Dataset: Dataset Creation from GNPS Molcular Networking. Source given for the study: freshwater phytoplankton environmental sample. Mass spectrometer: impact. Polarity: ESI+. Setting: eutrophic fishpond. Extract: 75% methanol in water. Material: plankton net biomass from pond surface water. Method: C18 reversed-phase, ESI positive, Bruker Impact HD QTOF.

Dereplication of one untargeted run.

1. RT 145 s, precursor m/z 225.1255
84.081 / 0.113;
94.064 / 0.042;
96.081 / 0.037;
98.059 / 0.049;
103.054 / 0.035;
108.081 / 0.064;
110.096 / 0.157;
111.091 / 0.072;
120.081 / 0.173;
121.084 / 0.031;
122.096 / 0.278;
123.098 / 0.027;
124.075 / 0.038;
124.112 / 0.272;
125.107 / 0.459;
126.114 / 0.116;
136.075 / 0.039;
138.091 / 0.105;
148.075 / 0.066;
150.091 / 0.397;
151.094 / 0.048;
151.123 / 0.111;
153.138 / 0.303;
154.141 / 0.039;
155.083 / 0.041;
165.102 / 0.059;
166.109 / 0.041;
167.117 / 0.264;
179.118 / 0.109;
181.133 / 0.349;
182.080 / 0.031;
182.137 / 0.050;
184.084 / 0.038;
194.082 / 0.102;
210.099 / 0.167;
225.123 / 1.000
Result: Ion formula probably C11H17N2O3+. (p = 0.80)

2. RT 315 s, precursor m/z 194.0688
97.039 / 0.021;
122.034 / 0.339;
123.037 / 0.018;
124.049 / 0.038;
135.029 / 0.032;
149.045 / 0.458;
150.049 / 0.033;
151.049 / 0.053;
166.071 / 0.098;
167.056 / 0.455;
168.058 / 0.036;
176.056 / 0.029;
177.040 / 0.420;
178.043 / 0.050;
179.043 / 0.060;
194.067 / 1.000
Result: Likely formula C7H7N5O2 ([M+H]+, ion C7H8N5O2+). Likely class: Pteridines and derivatives. (p = 0.97).
Structure candidates for C7H7N5O2 [M+H]+, most likely first: 6-(hydroxymethyl)-2-imino-1H-pteridin-4-ol, N=c1nc(O)c2nc(CO)cnc2[nH]1 0.30; 2-amino-3-methyl-5H-pteridine-4,6-dione, Cn1c(N)nc2ncc(=O)[nH]c2c1=O 0.08; 2-amino-7-methyl-3,5-dihydropteridine-4,6-dione, Cc1nc2[nH]c(=N)nc(O)c2[nH]c1=O 0.05; 2-amino-3-methyl-8H-pteridine-4,7-dione, Cn1c(N)nc2[nH]c(=O)cnc2c1=O 0.03; none of these 0.54

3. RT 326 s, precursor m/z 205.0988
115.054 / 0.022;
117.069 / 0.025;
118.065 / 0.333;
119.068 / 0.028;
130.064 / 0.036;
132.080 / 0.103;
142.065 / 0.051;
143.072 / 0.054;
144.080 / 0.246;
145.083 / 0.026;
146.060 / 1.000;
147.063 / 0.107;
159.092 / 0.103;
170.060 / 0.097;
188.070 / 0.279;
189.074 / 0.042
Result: Putatively Tryptophan (C11H12N2O2, [M+H]+): NC(Cc1c[nH]c2ccccc12)C(=O)O. Belongs to Indoles and derivatives.

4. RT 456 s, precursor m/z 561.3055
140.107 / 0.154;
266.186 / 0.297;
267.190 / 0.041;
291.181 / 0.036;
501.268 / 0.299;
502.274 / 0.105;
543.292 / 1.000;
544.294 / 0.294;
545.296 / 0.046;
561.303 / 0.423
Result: Likely formula C27H40N6O7 ([M+H]+, ion C27H41N6O7+). Likely class: Carboxylic acids and derivatives. (p = 0.97)

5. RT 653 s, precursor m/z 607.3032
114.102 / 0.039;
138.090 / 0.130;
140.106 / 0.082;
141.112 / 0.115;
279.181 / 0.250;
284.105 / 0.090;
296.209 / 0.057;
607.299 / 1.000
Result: Composition C29H44ClN6O6+; not identified further. Likely class: Carboxylic acids and derivatives. (p = 0.96)

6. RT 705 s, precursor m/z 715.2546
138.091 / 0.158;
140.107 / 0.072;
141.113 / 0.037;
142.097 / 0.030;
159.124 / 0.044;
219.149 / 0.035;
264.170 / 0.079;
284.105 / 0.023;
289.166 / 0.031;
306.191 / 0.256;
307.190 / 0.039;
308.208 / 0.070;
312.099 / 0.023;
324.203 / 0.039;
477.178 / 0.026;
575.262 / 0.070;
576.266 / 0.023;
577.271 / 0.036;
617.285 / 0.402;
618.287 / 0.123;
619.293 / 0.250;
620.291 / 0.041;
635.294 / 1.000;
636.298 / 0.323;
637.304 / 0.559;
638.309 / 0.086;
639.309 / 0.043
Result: Likely formula C30H43ClN6O10S ([M+H]+, ion C30H44ClN6O10S+). Likely class: Carboxylic acids and derivatives. (p = 0.90).
Structure candidates for C30H43ClN6O10S [M+H]+, most likely first: CC(C)CC(NC(=O)C(O)Cc1ccc(O)c(Cl)c1)C(=O)N1C(C(=O)NC2CCCN(C(=N)N)C2O)CC2C=CC(OS(=O)(=O)O)CC21 (in silico) 0.13; CCC(C)C(NC(=O)C(O)Cc1ccc(O)c(Cl)c1)C(=O)N1C(C(=O)NC2CCCN(C(=N)N)C2O)CC2C=CC(OS(=O)(=O)O)CC21 (in silico) 0.05; none of these 0.82

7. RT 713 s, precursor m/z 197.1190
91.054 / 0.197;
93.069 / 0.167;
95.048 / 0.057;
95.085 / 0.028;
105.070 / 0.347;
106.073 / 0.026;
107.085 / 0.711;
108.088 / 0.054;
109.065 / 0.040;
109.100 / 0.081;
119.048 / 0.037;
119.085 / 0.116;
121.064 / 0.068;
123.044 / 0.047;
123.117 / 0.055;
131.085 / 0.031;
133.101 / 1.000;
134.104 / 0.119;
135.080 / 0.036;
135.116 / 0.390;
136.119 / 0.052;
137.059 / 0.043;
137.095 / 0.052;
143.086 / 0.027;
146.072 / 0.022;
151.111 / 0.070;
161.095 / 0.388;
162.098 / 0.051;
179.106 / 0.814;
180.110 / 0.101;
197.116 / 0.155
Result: Level 2: Loliolide | C11H16O3 | [M+H]+ | CC1(C)CC(O)CC2(C)OC(=O)C=C12 No standard was run, so an isomer is possible.

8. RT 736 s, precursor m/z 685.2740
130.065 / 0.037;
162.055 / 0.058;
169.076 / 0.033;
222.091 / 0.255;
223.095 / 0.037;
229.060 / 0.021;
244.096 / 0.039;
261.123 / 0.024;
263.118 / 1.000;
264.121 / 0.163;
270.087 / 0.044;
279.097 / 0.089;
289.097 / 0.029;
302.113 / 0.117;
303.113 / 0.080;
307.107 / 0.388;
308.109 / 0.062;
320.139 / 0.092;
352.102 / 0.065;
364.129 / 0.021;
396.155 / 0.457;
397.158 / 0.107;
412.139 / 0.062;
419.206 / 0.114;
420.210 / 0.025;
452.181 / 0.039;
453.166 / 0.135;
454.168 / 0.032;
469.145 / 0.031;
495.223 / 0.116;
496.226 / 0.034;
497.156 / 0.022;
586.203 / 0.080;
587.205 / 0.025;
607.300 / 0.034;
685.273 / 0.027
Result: Unassigned.

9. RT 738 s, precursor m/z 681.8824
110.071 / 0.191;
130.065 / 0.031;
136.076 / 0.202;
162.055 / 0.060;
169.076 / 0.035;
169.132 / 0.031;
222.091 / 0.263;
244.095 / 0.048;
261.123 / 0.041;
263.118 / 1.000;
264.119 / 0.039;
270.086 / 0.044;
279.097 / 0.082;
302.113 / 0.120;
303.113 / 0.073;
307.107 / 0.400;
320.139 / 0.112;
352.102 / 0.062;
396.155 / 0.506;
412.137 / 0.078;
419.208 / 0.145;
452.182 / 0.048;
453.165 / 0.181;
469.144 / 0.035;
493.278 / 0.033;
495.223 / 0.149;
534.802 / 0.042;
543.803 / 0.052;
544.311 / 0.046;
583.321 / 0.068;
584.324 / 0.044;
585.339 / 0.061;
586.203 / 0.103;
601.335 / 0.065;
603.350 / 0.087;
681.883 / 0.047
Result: No confident match or formula.

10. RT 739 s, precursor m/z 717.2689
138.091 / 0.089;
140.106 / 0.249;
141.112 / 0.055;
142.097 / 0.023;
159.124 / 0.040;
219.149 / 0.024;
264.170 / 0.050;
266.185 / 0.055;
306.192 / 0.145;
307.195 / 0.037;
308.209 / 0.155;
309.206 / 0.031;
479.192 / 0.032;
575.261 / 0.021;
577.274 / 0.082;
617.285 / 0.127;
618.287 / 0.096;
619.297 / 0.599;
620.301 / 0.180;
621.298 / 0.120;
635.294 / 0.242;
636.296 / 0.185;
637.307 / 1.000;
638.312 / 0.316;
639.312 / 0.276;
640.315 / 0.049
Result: Unassigned.

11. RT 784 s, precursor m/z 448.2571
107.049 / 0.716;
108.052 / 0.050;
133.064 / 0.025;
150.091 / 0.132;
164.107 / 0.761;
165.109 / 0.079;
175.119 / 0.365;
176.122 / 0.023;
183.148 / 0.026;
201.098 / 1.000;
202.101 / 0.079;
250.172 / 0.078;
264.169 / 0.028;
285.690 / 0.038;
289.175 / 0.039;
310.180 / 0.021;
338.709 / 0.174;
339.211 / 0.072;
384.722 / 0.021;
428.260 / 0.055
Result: Unknown.

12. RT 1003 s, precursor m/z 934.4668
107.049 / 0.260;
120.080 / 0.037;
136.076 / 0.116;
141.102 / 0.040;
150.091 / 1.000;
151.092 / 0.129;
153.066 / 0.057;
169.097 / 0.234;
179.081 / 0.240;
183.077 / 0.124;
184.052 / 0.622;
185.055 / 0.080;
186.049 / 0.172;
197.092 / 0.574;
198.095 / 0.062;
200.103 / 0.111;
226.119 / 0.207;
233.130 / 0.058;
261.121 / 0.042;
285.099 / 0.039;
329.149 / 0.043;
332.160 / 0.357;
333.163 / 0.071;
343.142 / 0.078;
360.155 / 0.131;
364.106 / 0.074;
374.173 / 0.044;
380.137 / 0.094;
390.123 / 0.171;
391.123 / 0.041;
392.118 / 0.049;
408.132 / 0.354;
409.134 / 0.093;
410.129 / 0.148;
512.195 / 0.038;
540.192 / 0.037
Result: Unknown.

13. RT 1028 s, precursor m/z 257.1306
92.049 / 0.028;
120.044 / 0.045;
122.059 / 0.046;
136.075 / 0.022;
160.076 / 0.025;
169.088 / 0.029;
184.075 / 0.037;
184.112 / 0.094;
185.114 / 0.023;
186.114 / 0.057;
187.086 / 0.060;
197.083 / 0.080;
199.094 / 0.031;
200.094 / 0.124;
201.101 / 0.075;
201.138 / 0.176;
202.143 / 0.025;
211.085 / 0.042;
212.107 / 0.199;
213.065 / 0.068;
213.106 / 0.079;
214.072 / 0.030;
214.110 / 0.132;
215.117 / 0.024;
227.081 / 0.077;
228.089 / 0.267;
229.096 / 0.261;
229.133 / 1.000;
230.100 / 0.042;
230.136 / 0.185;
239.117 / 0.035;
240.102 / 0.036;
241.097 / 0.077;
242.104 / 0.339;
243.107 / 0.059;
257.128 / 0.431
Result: Composition C15H17N2O2+; not identified further. (p = 1.00)

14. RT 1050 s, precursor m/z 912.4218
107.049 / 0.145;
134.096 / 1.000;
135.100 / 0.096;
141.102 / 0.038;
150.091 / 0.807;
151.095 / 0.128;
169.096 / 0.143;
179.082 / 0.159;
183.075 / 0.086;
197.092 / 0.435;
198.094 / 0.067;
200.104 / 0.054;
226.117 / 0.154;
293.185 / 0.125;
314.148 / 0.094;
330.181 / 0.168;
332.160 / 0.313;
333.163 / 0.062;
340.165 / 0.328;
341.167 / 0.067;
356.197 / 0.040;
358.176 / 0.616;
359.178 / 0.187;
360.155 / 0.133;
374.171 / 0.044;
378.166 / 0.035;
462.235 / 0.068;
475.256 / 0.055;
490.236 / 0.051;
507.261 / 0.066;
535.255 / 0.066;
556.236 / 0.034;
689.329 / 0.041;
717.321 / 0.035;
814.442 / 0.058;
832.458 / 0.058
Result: Unknown.

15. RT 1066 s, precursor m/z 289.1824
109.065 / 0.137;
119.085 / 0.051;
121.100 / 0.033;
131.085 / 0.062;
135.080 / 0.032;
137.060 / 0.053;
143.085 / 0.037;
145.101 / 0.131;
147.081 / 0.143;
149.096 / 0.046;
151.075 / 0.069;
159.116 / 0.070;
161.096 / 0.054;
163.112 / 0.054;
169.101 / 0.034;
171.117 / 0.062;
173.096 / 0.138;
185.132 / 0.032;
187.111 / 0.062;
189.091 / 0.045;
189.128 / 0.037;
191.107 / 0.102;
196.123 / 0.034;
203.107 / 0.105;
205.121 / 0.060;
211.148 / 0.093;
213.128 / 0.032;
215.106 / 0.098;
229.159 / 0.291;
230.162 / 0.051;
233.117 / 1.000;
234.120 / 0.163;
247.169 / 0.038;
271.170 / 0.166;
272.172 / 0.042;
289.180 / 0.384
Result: Composition C18H25O3+; not identified further. (p = 1.00)

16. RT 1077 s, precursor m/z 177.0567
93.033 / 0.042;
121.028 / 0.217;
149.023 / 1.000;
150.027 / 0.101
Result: Composition C10H9O3+; not identified further. (p = 1.00).
Structure candidates for C10H10O4 [M+H-H2O]+, most likely first: Monoethyl phthalate, CCOC(=O)c1ccccc1C(=O)O 0.35; none of these 0.65

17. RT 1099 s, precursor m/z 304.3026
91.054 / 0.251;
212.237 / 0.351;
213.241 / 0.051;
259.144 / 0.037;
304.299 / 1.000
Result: [M]+ of C21H38N: Benzododecinium, CCCCCCCCCCCC[N+](C)(C)Cc1ccccc1, or an isomer much like it. Likely class: Benzene and substituted derivatives. (p = 0.96).
Structure candidates for C21H38N [M]+, most likely first: Benzododecinium, CCCCCCCCCCCC[N+](C)(C)Cc1ccccc1 0.96; none of these 0.04

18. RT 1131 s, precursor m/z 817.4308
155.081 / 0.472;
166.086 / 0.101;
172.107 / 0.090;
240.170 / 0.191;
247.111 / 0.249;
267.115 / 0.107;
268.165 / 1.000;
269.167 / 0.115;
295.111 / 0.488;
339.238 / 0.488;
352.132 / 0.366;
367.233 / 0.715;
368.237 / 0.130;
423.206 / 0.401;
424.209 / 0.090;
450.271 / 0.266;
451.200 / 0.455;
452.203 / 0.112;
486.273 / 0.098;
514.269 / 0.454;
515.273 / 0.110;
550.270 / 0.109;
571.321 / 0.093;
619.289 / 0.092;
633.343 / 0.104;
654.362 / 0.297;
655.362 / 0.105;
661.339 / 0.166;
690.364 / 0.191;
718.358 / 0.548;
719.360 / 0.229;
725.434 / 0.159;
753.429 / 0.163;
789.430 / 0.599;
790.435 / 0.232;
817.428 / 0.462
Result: Likely formula C39H60N8O9S ([M+H]+, ion C39H61N8O9S+). Likely class: Carboxylic acids and derivatives. (p = 0.96)
